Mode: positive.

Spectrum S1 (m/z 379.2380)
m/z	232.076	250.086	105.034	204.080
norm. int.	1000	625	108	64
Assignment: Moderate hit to Octocrylene, CCCCC(CC)COC(=O)C(C#N)=C(c1ccccc1)c1ccccc1; C24H27NO2 as [M+NH4]+. The formula is firmer than the structure. Observed at 7.3 min.
Fragment ions: 105.034 = C7H5O+ | 204.080 = C15H10N+ | 250.086 = C16H12NO2+

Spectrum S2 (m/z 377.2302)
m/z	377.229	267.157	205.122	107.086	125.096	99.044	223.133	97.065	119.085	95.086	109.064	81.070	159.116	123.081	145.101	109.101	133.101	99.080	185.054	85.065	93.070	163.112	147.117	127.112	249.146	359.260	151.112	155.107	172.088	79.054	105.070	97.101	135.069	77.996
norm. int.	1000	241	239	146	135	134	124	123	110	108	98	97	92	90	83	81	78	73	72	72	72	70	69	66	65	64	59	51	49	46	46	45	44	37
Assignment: Composition C20H34NaO5+; not identified further. This ion alone may not settle the call. Observed at 5.7 min.
Fragment ions: 79.054 = C6H7+ | 81.070 = C6H9+ | 85.065 = C5H9O+ | 93.070 = C7H9+ | 95.086 = C7H11+ | 97.065 = C6H9O+ | 97.101 = C7H13+ | 99.044 = C5H7O2+ | 99.080 = C6H11O+ | 105.070 = C8H9+ | 107.086 = C8H11+ | 109.064 = C7H9O+ | 109.101 = C8H13+ | 119.085 = C9H11+ | 123.081 = C8H11O+ | 125.096 = C8H13O+ | 127.112 = C8H15O+ | 133.101 = C10H13+ | 145.101 = C11H13+ | 147.117 = C11H15+ | 151.112 = C10H15O+ | 155.107 = C9H15O2+ | 159.116 = C12H15+ | 163.112 = C11H15O+ | 172.088 = C12H12O+• | 205.122 = C13H17O2+ | 223.133 = C13H19O3+ | 249.146 = C13H22NaO3+ | 267.157 = C13H24NaO4+ | 377.229 = C20H34NaO5+ precursor

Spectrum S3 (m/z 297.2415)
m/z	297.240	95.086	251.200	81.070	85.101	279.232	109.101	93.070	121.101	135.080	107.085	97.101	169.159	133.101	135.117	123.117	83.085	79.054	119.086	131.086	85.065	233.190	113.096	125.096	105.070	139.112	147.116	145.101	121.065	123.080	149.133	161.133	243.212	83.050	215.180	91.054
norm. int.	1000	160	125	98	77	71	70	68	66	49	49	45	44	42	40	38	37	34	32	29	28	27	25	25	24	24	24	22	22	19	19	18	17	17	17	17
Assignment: [M+H]+ of C18H32O3. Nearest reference: FA 18:2;O; the fit is partial. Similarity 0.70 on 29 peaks. Observed at 5.8 min.
Fragment ions: 79.054 = C6H7+ | 81.070 = C6H9+ | 83.050 = C5H7O+ | 83.085 = C6H11+ | 85.065 = C5H9O+ | 85.101 = C6H13+ | 91.054 = C7H7+ | 93.070 = C7H9+ | 95.086 = C7H11+ | 97.101 = C7H13+ | 105.070 = C8H9+ | 107.085 = C8H11+ | 109.101 = C8H13+ | 119.086 = C9H11+ | 121.101 = C9H13+ | 123.117 = C9H15+ | 125.096 = C8H13O+ | 131.086 = C10H11+ | 133.101 = C10H13+ | 135.080 = C9H11O+ | 135.117 = C10H15+ | 139.112 = C9H15O+ | 145.101 = C11H13+ | 147.116 = C11H15+ | 149.133 = C11H17+ | 161.133 = C12H17+ | 243.212 = C18H27+ (3 H2O lost) | 279.232 = C18H31O2+ (H2O lost) | 297.240 = C18H33O3+ precursor

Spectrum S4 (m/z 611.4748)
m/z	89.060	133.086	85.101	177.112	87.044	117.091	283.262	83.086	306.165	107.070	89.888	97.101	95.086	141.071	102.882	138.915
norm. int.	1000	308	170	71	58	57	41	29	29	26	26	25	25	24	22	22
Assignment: Composition C32H67O10+; not identified further. Observed at 7.2 min.
Fragment ions: 85.101 = C6H13+ | 87.044 = C4H7O2+ | 89.060 = C4H9O2+ | 117.091 = C6H13O2+ | 133.086 = C6H13O3+ | 177.112 = C8H17O4+ | 283.262 = C18H35O2+

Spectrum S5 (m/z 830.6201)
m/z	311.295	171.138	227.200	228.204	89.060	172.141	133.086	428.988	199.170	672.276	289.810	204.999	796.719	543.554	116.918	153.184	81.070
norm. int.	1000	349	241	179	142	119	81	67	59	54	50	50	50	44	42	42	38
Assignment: C42H88NO14+; most likely C42H84O14 as [M+NH4]+. No structure assigned. Class: Fatty Acyls. Observed at 8.0 min.
Structure candidates for C42H84O14 [M+NH4]+, most likely first: CCCCCCCCCCCCCCCCCC(=O)OCCOCCOCCOCCOCCOCCOCCOCCOCCOCCOCCOCCO 49% | CC(CCC(C(=O)OCCOCCOCCOCCOCCOCCOCCOCCOCCOCCOCCOCCO)C(C)CC(C)(C)C)CC(C)(C)C 3% | other 48%
Fragment ions: 89.060 = C4H9O2+ | 133.086 = C6H13O3+ | 171.138 = C10H19O2+ | 199.170 = C12H23O2+ | 227.200 = C14H27O2+ | 311.295 = C20H39O2+

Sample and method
Study organism: Homo sapiens
MS platform: Q Exactive
Material: surface swab
Setting: house
Extract: ethanol
Study: Homechem LCMS data
Keywords: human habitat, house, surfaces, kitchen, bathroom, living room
